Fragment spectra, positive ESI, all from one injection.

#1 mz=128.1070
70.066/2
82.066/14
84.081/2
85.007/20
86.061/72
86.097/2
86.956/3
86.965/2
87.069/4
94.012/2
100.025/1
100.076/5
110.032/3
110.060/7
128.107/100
The ion is C7H14NO+. Estimated probability 0.95. Retention time: 15.9 min.
Peak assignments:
- 128.107: precursor
- 100.076: C5H10NO+ loss of C2H4
- 86.061: C4H8NO+ loss of C3H6
- 82.066: C5H8N+ loss of C2H6O

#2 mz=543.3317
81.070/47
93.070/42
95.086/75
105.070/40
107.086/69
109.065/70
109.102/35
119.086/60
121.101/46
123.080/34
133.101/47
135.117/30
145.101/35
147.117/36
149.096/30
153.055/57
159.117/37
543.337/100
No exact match. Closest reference: carbenoxolone, CC1(C(=O)O)CCC2(C)CCC3(C)C(=CC(=O)C4C5(C)CCC(OC(=O)CCC(=O)O)C(C)(C)C5CCC43C)C2C1 ([M+H]+ 571.3629), shifted by -28.0313 (-C2H4). Formula C32H46O7, [M+H]+. The link is tentative. Retention time: 13.8 min.
Peak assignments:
- 543.337: precursor
- 159.117: C12H15+
- 149.096: C10H13O+
- 147.117: C11H15+
- 145.101: C11H13+
- 135.117: C10H15+
- 133.101: C10H13+
- 123.080: C8H11O+
- 121.101: C9H13+
- 119.086: C9H11+
- 109.102: C8H13+
- 109.065: C7H9O+
- 107.086: C8H11+
- 105.070: C8H9+
- 95.086: C7H11+
- 93.070: C7H9+
- 81.070: C6H9+

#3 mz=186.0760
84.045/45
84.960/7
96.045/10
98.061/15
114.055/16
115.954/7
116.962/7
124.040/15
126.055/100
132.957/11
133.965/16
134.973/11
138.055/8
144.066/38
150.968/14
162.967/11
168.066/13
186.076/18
The ion is C8H12NO4+. Estimated probability 1.00. Retention time: 15.6 min.
Peak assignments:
- 186.076: precursor
- 168.066: C8H10NO3+ loss of H2O
- 144.066: C6H10NO3+ loss of C2H2O
- 138.055: C7H8NO2+ loss of CH4O2
- 126.055: C6H8NO2+ loss of C2H4O2
- 124.040: C6H6NO2+ loss of C2H6O2
- 114.055: C5H8NO2+ loss of C3H4O2
- 98.061: C5H8NO+ loss of C3H4O3
- 96.045: C5H6NO+ loss of C3H6O3
- 84.045: C4H6NO+
Candidates, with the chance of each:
- CC(=O)NC1C2OCC(O2)C(O)C1O as [M+H-H2O]+ 0.06
- N-acetylglucosamine, CC(=O)NC1C(O)OC(CO)C(O)C1O as [M+H-2H2O]+ 0.05
- CC(=O)NC1=CC(O)C(CO)OC1O as [M+H-H2O]+ 0.03
- other 0.86

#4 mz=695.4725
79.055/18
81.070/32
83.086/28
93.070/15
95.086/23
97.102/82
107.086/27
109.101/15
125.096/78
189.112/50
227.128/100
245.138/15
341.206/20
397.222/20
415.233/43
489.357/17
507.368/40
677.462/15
Best formula C39H66O10 as [M+H]+; not identified further. Retention time: 13.5 min.
Peak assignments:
- 677.462: C39H65O9+ loss of H2O
- 507.368: C30H51O6+
- 489.357: C30H49O5+
- 415.233: C21H35O8+
- 397.222: C21H33O7+
- 245.138: C12H21O5+
- 227.128: C12H19O4+
- 189.112: C9H17O4+
- 125.096: C8H13O+
- 109.101: C8H13+
- 107.086: C8H11+
- 97.102: C7H13+
- 95.086: C7H11+
- 93.070: C7H9+
- 83.086: C6H11+
- 81.070: C6H9+
- 79.055: C6H7+

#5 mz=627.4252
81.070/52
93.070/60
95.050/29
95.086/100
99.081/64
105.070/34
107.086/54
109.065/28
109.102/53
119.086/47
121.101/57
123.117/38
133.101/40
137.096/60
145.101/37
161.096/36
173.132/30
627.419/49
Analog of carbenoxolone (CC1(C(=O)O)CCC2(C)CCC3(C)C(=CC(=O)C4C5(C)CCC(OC(=O)CCC(=O)O)C(C)(C)C5CCC43C)C2C1); mass difference +56.0626, +C4H8. Likely C38H58O7, observed as [M+H]+. The link is tentative. Retention time: 13.4 min.
Peak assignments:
- 173.132: C13H17+
- 161.096: C11H13O+
- 145.101: C11H13+
- 133.101: C10H13+
- 123.117: C9H15+
- 121.101: C9H13+
- 119.086: C9H11+
- 109.102: C8H13+
- 109.065: C7H9O+
- 107.086: C8H11+
- 105.070: C8H9+
- 95.086: C7H11+
- 95.050: C6H7O+
- 93.070: C7H9+
- 81.070: C6H9+

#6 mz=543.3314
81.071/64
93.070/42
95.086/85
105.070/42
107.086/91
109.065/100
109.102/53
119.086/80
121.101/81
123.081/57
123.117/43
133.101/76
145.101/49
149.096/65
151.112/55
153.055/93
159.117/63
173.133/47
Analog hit: carbenoxolone | CC1(C(=O)O)CCC2(C)CCC3(C)C(=CC(=O)C4C5(C)CCC(OC(=O)CCC(=O)O)C(C)(C)C5CCC43C)C2C1 | [M+H]+ | delta -28.0313 | -C2H4. Formula C32H46O7, [M+H]+. The formula is firmer than the structure. Retention time: 14.9 min.
Peak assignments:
- 173.133: C13H17+
- 159.117: C12H15+
- 149.096: C10H13O+
- 145.101: C11H13+
- 133.101: C10H13+
- 123.117: C9H15+
- 123.081: C8H11O+
- 121.101: C9H13+
- 119.086: C9H11+
- 109.102: C8H13+
- 109.065: C7H9O+
- 107.086: C8H11+
- 105.070: C8H9+
- 95.086: C7H11+
- 93.070: C7H9+
- 81.071: C6H9+

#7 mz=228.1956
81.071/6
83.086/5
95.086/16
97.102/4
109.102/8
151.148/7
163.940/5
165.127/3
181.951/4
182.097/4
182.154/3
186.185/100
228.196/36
Ion C13H26NO2+, likely [M+H]+ of C13H25NO2; structure open. Estimated probability 0.94. Retention time: 15.7 min.
Peak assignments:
- 228.196: precursor
- 186.185: C11H24NO+ loss of C2H2O
- 151.148: C11H19+ loss of C2H7NO2
- 109.102: C8H13+
- 97.102: C7H13+
- 95.086: C7H11+
- 83.086: C6H11+
- 81.071: C6H9+
Candidates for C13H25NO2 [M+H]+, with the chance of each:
- N-(9-methyl-8-oxodecyl)acetamide, CC(=O)NCCCCCCCC(=O)C(C)C 0.14
- N-(10-oxoundecyl)acetamide, CC(=O)CCCCCCCCCNC(C)=O 0.13
- CCCC(O)CC1CCCC(CC(C)=O)N1 0.12
- N-(8-oxoundecyl)acetamide, CCCC(=O)CCCCCCCNC(C)=O 0.04
- other 0.57

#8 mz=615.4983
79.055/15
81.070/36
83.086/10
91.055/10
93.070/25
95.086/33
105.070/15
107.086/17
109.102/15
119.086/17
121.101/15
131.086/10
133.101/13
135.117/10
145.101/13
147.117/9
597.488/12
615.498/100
Ion C39H67O5+, likely [M+H]+ of C39H66O5; structure open. Class: Glycerolipids. Estimated probability 0.94. Retention time: 15.5 min.
Peak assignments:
- 615.498: precursor
- 597.488: C39H65O4+ loss of H2O
- 147.117: C11H15+
- 145.101: C11H13+
- 135.117: C10H15+
- 133.101: C10H13+
- 131.086: C10H11+
- 121.101: C9H13+
- 119.086: C9H11+
- 109.102: C8H13+
- 107.086: C8H11+
- 105.070: C8H9+
- 95.086: C7H11+
- 93.070: C7H9+
- 91.055: C7H7+
- 83.086: C6H11+
- 81.070: C6H9+
- 79.055: C6H7+

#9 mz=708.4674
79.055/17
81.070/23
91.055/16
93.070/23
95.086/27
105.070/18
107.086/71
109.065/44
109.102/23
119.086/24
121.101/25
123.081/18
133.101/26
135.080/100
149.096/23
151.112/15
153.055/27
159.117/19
Formula only (level 4): C39H62O10, [M+NH4]+. Retention time: 14.5 min.
Peak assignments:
- 159.117: C12H15+
- 153.055: C8H9O3+
- 151.112: C10H15O+
- 149.096: C10H13O+
- 135.080: C9H11O+
- 133.101: C10H13+
- 123.081: C8H11O+
- 121.101: C9H13+
- 119.086: C9H11+
- 109.102: C8H13+
- 109.065: C7H9O+
- 107.086: C8H11+
- 105.070: C8H9+
- 95.086: C7H11+
- 93.070: C7H9+
- 91.055: C7H7+
- 81.070: C6H9+
- 79.055: C6H7+

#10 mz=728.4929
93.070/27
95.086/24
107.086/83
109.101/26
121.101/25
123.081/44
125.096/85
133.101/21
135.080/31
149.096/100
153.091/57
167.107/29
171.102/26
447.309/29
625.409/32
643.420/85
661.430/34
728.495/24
Ion C39H70NO11+, likely [M+NH4]+ of C39H66O11; structure open. Estimated probability 0.99. Retention time: 14.8 min.
Peak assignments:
- 728.495: precursor
- 661.430: C38H61O9+ loss of CH9NO2
- 643.420: C38H59O8+ loss of CH11NO3
- 625.409: C38H57O7+
- 171.102: C9H15O3+
- 167.107: C10H15O2+
- 153.091: C9H13O2+
- 149.096: C10H13O+
- 135.080: C9H11O+
- 133.101: C10H13+
- 125.096: C8H13O+
- 123.081: C8H11O+
- 121.101: C9H13+
- 109.101: C8H13+
- 107.086: C8H11+
- 95.086: C7H11+
- 93.070: C7H9+
Candidates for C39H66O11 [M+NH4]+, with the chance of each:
- O-Demethylabierixin, CC(=CC(C)C(=O)O)CCC(O)CC1CC(O)C(C)C2(O1)OC(C)(C1CCC(C)(C3OC(C4OC(O)(CO)C(C)CC4C)CC3C)O1)CC2C 0.05
- C=CCOC(=O)C(C)C(OC)C(C)C1OC2(CCC(C)(C3CCC(CC)(C4OC(C5OC(O)(CO)C(C)CC5C)CC4C)O3)O2)CC(O)C1C 0.04
- CC1CC(C)C(O)(CO)OC1C1CC(C)C(C2(C)CCC(C3(C)CC(C)C4(OC(CC5CCC(C)C(C(C)C(=O)O)O5)CC(O)C4C)O3)O2)O1 (in silico) 0.03
- other 0.88

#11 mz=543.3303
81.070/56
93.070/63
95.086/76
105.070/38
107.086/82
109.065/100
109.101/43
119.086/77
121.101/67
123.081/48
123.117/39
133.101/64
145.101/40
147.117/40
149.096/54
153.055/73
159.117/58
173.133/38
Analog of carbenoxolone (CC1(C(=O)O)CCC2(C)CCC3(C)C(=CC(=O)C4C5(C)CCC(OC(=O)CCC(=O)O)C(C)(C)C5CCC43C)C2C1); mass difference -28.0313, -C2H4. Formula C32H46O7, [M+H]+. The link is tentative. Retention time: 14.8 min.
Peak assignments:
- 173.133: C13H17+
- 159.117: C12H15+
- 149.096: C10H13O+
- 147.117: C11H15+
- 145.101: C11H13+
- 133.101: C10H13+
- 123.117: C9H15+
- 123.081: C8H11O+
- 121.101: C9H13+
- 119.086: C9H11+
- 109.101: C8H13+
- 109.065: C7H9O+
- 107.086: C8H11+
- 105.070: C8H9+
- 95.086: C7H11+
- 93.070: C7H9+
- 81.070: C6H9+

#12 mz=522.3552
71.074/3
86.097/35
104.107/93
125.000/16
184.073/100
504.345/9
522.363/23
LPC 18:1, C26H52NO7P, [M+H]+; lysophosphatidylcholine by its class-specific fragments. Retention time: 13.7 min.
Peak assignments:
- 504.345: C26H51NO6P+ loss of H2O
- 184.073: C5H15NO4P+
- 125.000: C2H6O4P+
- 104.107: C5H14NO+
- 86.097: C5H12N+

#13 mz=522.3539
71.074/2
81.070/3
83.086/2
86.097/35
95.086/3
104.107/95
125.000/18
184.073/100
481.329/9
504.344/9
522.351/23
lysophosphatidylcholine; LPC 18:1; C26H52NO7P; [M+H]+. The chain is known only by its carbons and double bonds. Retention time: 13.6 min.
Peak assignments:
- 522.351: precursor
- 481.329: C24H50O7P+ loss of C2H3N
- 184.073: C5H15NO4P+
- 125.000: C2H6O4P+
- 104.107: C5H14NO+
- 86.097: C5H12N+

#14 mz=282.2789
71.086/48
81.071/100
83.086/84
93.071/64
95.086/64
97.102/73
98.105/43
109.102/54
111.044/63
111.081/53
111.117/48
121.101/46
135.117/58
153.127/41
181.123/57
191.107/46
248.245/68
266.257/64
The ion is C18H36NO+. Estimated probability 0.99. Retention time: 14.5 min.
Peak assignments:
- 153.127: C10H17O+
- 135.117: C10H15+
- 121.101: C9H13+
- 111.117: C8H15+
- 111.081: C7H11O+
- 109.102: C8H13+
- 97.102: C7H13+
- 95.086: C7H11+
- 93.071: C7H9+
- 83.086: C6H11+
- 81.071: C6H9+
- 71.086: C5H11+

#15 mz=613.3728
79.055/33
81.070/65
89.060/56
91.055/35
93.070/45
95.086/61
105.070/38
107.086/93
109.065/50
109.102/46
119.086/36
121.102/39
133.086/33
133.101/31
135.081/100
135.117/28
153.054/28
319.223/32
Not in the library, but it fragments like carbenoxolone (CC1(C(=O)O)CCC2(C)CCC3(C)C(=CC(=O)C4C5(C)CCC(OC(=O)CCC(=O)O)C(C)(C)C5CCC43C)C2C1) offset by +42.0106 = +C2H2O. Likely C36H52O8, observed as [M+H]+. The scaffold is a hypothesis. Retention time: 14.2 min.
Peak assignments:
- 135.117: C10H15+
- 135.081: C9H11O+
- 133.101: C10H13+
- 121.102: C9H13+
- 119.086: C9H11+
- 109.102: C8H13+
- 109.065: C7H9O+
- 107.086: C8H11+
- 105.070: C8H9+
- 95.086: C7H11+
- 93.070: C7H9+
- 91.055: C7H7+
- 81.070: C6H9+
- 79.055: C6H7+

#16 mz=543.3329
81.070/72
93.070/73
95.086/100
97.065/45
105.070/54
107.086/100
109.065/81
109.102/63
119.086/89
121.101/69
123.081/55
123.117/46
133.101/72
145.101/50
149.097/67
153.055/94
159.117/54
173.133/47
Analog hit: Cucurbitacin IIb | CC(C)(O)CCC(=O)C(C)(O)C1C(O)CC2(C)C3CC=C4C(CC(O)C(O)C4(C)C)C3(C)C(=O)CC12C | [M+H-2H2O]+ | delta +58.0055 | +C2H2O2. That gives C32H47O7+. The scaffold is a hypothesis. Retention time: 14.0 min.
Peak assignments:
- 173.133: C13H17+
- 159.117: C12H15+
- 153.055: C8H9O3+
- 149.097: C10H13O+
- 145.101: C11H13+
- 133.101: C10H13+
- 123.081: C8H11O+
- 121.101: C9H13+
- 119.086: C9H11+
- 109.102: C8H13+
- 109.065: C7H9O+
- 107.086: C8H11+
- 105.070: C8H9+
- 97.065: C6H9O+
- 95.086: C7H11+
- 93.070: C7H9+
- 81.070: C6H9+

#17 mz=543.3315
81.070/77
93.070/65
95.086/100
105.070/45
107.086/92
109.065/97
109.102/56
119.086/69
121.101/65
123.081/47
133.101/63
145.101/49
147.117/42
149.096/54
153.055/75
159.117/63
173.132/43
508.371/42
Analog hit: carbenoxolone | CC1(C(=O)O)CCC2(C)CCC3(C)C(=CC(=O)C4C5(C)CCC(OC(=O)CCC(=O)O)C(C)(C)C5CCC43C)C2C1 | [M+H]+ | delta -28.0313 | -C2H4. Formula C32H46O7, [M+H]+. Treat the relationship as a lead only. Retention time: 14.1 min.
Peak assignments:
- 173.132: C13H17+
- 159.117: C12H15+
- 149.096: C10H13O+
- 147.117: C11H15+
- 145.101: C11H13+
- 133.101: C10H13+
- 123.081: C8H11O+
- 121.101: C9H13+
- 119.086: C9H11+
- 109.102: C8H13+
- 109.065: C7H9O+
- 107.086: C8H11+
- 105.070: C8H9+
- 95.086: C7H11+
- 93.070: C7H9+
- 81.070: C6H9+

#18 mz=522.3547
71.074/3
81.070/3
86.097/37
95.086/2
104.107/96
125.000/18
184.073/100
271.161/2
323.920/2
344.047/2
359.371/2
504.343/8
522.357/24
LPC 18:1, C26H52NO7P, [M+H]+; lysophosphatidylcholine by its class-specific fragments. Retention time: 15.6 min.
Peak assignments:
- 522.357: precursor
- 184.073: C5H15NO4P+
- 125.000: C2H6O4P+
- 104.107: C5H14NO+
- 86.097: C5H12N+

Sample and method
Acquired on: Q Exactive
Sample: extract: ethyl acetate; medium: OBA agar; run type: medium control
Data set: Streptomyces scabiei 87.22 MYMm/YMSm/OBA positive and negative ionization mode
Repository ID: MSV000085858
